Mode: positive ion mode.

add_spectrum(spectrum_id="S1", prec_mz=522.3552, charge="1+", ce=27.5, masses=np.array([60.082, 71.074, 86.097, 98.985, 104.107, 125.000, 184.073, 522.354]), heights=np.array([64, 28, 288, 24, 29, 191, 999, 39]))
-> Fragments: 184.073 C5H15NO4P+, 86.097 C5H12N+. Level 3: LPC 18:1 | C26H52NO7P | [M+H]+. The chain is known only by its carbons and double bonds.

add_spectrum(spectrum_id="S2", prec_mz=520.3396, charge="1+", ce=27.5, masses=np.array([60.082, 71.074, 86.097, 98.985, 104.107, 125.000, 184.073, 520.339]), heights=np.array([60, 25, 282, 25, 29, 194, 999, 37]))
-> Lipid: LPC 18:2 (C26H50NO7P, [M+H]+).

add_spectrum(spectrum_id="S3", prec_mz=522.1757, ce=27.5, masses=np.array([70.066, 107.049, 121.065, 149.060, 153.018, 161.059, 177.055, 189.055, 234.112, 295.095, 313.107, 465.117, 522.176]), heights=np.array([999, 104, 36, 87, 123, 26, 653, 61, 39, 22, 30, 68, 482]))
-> No confident match or formula.

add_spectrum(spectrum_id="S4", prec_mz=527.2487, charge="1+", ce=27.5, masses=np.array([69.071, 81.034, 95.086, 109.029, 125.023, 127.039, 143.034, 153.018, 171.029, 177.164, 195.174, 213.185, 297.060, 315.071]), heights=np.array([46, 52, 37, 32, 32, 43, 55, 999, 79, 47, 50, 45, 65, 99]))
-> Main product ions: 315.071 C13H15O9+, 297.060 C13H13O8+, 171.029 C7H7O5+, 153.018 C7H5O4+. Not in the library, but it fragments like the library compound (CC1=C(CCC(C)OC2OC(COC(=O)c3cc(O)c(O)c(O)c3)C(O)C(O)C2O)C(C)(C)CC(=O)C1) offset by +2.0157 = +H2. Formula C26H38O11, [M+H]+. Treat the relationship as a lead only.

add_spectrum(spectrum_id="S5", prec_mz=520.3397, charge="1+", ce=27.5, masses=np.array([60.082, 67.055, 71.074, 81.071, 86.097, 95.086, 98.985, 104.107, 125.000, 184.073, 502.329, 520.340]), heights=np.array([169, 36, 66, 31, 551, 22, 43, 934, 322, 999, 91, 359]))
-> Fragments are those of a lysophosphatidylcholine. Mass fits LPC 18:2, C26H50NO7P, as [M+H]+.

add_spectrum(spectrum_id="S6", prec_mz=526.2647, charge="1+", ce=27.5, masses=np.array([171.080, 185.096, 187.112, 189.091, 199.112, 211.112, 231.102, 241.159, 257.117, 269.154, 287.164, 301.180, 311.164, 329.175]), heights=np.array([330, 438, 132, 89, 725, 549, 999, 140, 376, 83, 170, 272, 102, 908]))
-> Peaks explained: 329.175 C20H25O4+, 257.117 C16H17O3+, 231.102 C14H15O3+, 211.112 C15H15O+, 199.112 C14H15O+, 185.096 C13H13O+. C26H40NO10+; most likely C26H36O10 as [M+NH4]+. No structure assigned. (p = 0.98).

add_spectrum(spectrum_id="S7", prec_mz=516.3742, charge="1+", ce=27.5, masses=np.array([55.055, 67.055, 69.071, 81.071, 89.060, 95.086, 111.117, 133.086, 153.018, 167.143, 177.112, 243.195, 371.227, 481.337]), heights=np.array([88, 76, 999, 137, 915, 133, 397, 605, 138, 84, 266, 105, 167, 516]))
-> C24H54NO10+; most likely C24H50O10 as [M+NH4]+. No structure assigned. Class: Organooxygen compounds. (p = 0.98).
Structure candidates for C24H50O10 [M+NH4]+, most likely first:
  CCCCCCC(O)COCCOCCOCCOCCOCCOCCOCCOCCO: 0.18
  OCCCCCCCCOCCOCCOCCOCCOCCOCCOCCOCCO (in silico): 0.03
  other: 0.79

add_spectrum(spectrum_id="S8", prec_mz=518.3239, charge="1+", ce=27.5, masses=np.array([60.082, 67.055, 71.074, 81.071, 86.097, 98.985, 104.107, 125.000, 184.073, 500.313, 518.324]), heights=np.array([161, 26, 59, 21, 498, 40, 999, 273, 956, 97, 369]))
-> Fragments are those of a lysophosphatidylcholine. Mass fits LPC 18:3, C26H48NO7P, as [M+H]+. Double-bond position and branching are not determined.

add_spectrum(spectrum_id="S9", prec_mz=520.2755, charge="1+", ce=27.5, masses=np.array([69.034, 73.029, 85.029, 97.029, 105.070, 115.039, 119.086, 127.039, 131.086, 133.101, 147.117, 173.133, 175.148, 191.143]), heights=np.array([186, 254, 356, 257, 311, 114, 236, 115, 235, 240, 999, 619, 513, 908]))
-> C24H42NO11+; most likely C24H38O11 as [M+NH4]+. No structure assigned. (p = 0.99).
Structure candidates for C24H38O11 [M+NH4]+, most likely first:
  CC(=O)C=CC1=C(C)C(OC2OC(COC3OCC(O)C(O)C3O)C(O)C(O)C2O)CCC1(C)C: 0.11
  CC(=O)C=CC1=C(C)CC(OC2OC(COC3OCC(O)C(O)C3O)C(O)C(O)C2O)CC1(C)C (in silico): 0.04
  CC(=O)C=CC1=C(C)C(OC2OC(COC3OC(CO)C(O)C3O)C(O)C(O)C2O)CCC1(C)C: 0.03
  other: 0.82

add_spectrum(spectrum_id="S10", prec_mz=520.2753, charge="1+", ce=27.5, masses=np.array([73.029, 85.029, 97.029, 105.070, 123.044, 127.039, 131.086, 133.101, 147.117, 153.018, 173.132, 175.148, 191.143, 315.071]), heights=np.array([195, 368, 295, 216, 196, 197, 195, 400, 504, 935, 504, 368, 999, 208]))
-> C24H42NO11+; most likely C24H38O11 as [M+NH4]+. No structure assigned. (p = 0.96).
Structure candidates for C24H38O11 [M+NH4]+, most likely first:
  CC(=O)C=CC1=C(C)C(OC2OC(COC3OCC(O)C(O)C3O)C(O)C(O)C2O)CCC1(C)C: 0.11
  CC(=O)C=CC1=C(C)CC(OC2OC(COC3OCC(O)C(O)C3O)C(O)C(O)C2O)CC1(C)C (in silico): 0.04
  CC(=O)C=CC1=C(C)C(OC2OC(COC3OC(CO)C(O)C3O)C(O)C(O)C2O)CCC1(C)C: 0.03
  other: 0.82

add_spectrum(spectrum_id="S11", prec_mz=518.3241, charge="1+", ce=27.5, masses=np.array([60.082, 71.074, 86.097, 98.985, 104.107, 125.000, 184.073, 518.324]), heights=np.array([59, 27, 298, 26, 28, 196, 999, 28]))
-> Lipid: LPC 18:3 (C26H48NO7P, [M+H]+).

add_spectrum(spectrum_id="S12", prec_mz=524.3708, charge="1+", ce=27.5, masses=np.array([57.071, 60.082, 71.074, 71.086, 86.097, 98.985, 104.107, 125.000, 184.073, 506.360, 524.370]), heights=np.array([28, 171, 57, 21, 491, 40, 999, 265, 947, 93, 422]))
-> LPC 18:0, C26H54NO7P, [M+H]+; lysophosphatidylcholine by its class-specific fragments.

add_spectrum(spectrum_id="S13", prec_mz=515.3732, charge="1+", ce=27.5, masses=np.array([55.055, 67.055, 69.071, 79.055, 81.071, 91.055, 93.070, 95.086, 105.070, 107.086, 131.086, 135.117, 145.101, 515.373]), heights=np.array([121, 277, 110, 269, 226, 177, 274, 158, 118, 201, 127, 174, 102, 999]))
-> Fragments: 93.070 C7H9+, 67.055 C5H7+. Ion formula C32H51O5+; adduct and structure open. (p = 0.99).

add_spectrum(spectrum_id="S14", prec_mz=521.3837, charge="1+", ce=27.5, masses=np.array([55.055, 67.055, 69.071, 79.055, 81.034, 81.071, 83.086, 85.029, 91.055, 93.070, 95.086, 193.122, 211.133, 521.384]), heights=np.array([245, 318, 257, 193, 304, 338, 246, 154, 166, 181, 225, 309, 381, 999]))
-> Fragment formulas: 211.133 C12H19O3+, 193.122 C12H17O2+, 81.071 C6H9+, 67.055 C5H7+. Ion formula C31H53O6+; adduct and structure open. (p = 0.93).

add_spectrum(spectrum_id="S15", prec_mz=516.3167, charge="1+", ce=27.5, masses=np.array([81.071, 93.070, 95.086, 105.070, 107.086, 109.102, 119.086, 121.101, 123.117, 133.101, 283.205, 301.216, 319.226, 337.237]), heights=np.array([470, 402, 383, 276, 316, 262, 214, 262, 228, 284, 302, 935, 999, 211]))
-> C26H46NO9+; most likely C26H42O9 as [M+NH4]+. No structure assigned. (p = 0.90).

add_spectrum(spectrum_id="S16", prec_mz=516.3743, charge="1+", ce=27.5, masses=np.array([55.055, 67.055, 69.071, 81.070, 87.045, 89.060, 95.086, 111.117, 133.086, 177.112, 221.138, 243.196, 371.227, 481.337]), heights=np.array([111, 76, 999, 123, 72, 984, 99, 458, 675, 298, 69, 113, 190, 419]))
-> C24H54NO10+; most likely C24H50O10 as [M+NH4]+. No structure assigned. Class: Organooxygen compounds. (p = 0.99).
Structure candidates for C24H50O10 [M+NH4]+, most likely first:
  CCCCCCC(O)COCCOCCOCCOCCOCCOCCOCCOCCO: 0.18
  OCCCCCCCCOCCOCCOCCOCCOCCOCCOCCOCCO (in silico): 0.03
  other: 0.79

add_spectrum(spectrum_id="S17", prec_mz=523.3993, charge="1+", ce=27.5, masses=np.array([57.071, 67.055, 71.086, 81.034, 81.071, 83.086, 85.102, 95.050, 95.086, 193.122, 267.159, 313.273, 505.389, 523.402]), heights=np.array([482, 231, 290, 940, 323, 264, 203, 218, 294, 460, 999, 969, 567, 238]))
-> C31H55O6+; most likely C31H54O6 as [M+H]+. No structure assigned. (p = 0.82).

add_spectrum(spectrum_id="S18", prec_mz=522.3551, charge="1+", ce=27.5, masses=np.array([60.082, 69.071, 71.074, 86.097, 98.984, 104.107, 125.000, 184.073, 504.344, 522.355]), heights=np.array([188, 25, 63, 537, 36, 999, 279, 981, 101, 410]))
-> Lipid: LPC 18:1 (C26H52NO7P, [M+H]+). Double-bond position and branching are not determined.

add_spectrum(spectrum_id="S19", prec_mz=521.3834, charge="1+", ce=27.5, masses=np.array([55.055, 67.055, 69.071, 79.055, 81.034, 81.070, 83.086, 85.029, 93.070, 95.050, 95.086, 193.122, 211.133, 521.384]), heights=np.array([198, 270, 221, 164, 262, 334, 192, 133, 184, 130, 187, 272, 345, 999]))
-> Fragment formulas: 211.133 C12H19O3+, 193.122 C12H17O2+, 81.070 C6H9+. Ion formula C31H53O6+; adduct and structure open. (p = 0.93).

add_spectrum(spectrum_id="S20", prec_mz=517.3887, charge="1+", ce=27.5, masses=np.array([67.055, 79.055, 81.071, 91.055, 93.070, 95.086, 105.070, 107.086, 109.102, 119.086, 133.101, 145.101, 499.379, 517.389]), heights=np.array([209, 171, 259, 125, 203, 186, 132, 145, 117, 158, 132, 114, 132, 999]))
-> Ion formula C32H53O5+; adduct and structure open. (p = 0.98).

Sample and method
Study organism: Vernicia fordii
Acquired on: Q Exactive
Title: Reference metabolome of Vernicia fordii, several tissues, redundant spectra removed
